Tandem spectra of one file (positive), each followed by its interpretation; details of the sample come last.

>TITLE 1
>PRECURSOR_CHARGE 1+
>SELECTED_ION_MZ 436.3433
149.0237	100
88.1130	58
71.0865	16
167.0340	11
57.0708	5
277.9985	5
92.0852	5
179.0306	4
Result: Ion formula C26H46NO4+; adduct and structure open. Likely class: Benzene and substituted derivatives. Retention 15.7 min.
Peak formulas, by exact mass: 57.0708: C4H9+ | 71.0865: C5H11+ | 149.0237: C8H5O3+ | 167.0340: C8H7O4+

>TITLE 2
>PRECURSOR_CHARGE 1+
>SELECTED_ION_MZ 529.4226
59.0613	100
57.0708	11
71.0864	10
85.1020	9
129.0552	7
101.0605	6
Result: Ion formula C29H57N2O6+; adduct and structure open. This ion alone may not settle the call. Retention 15.7 min.
Peak formulas, by exact mass: 57.0708: C4H9+ | 59.0613: C2H7N2+ | 71.0864: C5H11+ | 85.1020: C6H13+ | 101.0605: C5H9O2+ | 129.0552: C6H9O3+

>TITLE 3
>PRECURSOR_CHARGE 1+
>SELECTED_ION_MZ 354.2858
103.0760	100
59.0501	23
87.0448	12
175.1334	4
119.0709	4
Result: Likely formula C17H36O6 ([M+NH4]+, ion C17H40NO6+). Likely class: Organooxygen compounds. Retention 15.8 min.
Possible structures for C17H36O6 [M+NH4]+ (probability): CCCCOCCOCCOCOCCOCCOCCCC 0.42 | other 0.58
Peak formulas, by exact mass: 59.0501: C3H7O+ | 87.0448: C4H7O2+ | 103.0760: C5H11O2+ | 119.0709: C5H11O3+ | 175.1334: C9H19O3+

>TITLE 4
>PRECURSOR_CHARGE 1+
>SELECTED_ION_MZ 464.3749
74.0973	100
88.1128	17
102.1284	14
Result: Ion formula C28H50NO4+; adduct and structure open. Retention 15.9 min.
Peak formulas, by exact mass: 74.0973: C4H12N+ | 88.1128: C5H14N+ | 102.1284: C6H16N+

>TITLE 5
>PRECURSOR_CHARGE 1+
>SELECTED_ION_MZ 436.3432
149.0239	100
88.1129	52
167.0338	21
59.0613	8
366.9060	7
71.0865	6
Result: Ion formula C26H46NO4+; adduct and structure open. Likely class: Benzene and substituted derivatives. Retention 15.9 min.
Peak formulas, by exact mass: 71.0865: C5H11+ | 149.0239: C8H5O3+

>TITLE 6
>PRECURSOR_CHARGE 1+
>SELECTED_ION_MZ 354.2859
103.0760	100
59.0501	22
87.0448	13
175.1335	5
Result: Likely formula C17H36O6 ([M+NH4]+, ion C17H40NO6+). Likely class: Organooxygen compounds. Retention 16.0 min.
Possible structures for C17H36O6 [M+NH4]+ (probability): CCCCOCCOCCOCOCCOCCOCCCC 0.42 | other 0.58
Peak formulas, by exact mass: 59.0501: C3H7O+ | 87.0448: C4H7O2+ | 103.0760: C5H11O2+ | 175.1335: C9H19O3+

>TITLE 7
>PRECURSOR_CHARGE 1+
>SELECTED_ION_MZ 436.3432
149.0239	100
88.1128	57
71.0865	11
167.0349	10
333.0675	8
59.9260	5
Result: Ion formula C26H46NO4+; adduct and structure open. Likely class: Benzene and substituted derivatives. Retention 16.0 min.
Peak formulas, by exact mass: 71.0865: C5H11+ | 149.0239: C8H5O3+ | 167.0349: C8H7O4+

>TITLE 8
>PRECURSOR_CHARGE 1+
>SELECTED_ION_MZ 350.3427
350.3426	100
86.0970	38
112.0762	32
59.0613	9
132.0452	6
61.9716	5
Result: Ion formula C23H44NO+; adduct and structure open. Retention 16.1 min.
Peak formulas, by exact mass: 86.0970: C5H12N+ | 112.0762: C6H10NO+ | 350.3426: precursor

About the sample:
Organism or sample type: Homo sapiens
Run details: method: positive mode (ESI+); extract: chloroform/methanol (2:1); material: plasma
Data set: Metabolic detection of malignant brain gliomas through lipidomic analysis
Tags: Malignant brain gliomas, Lipidomics
MassIVE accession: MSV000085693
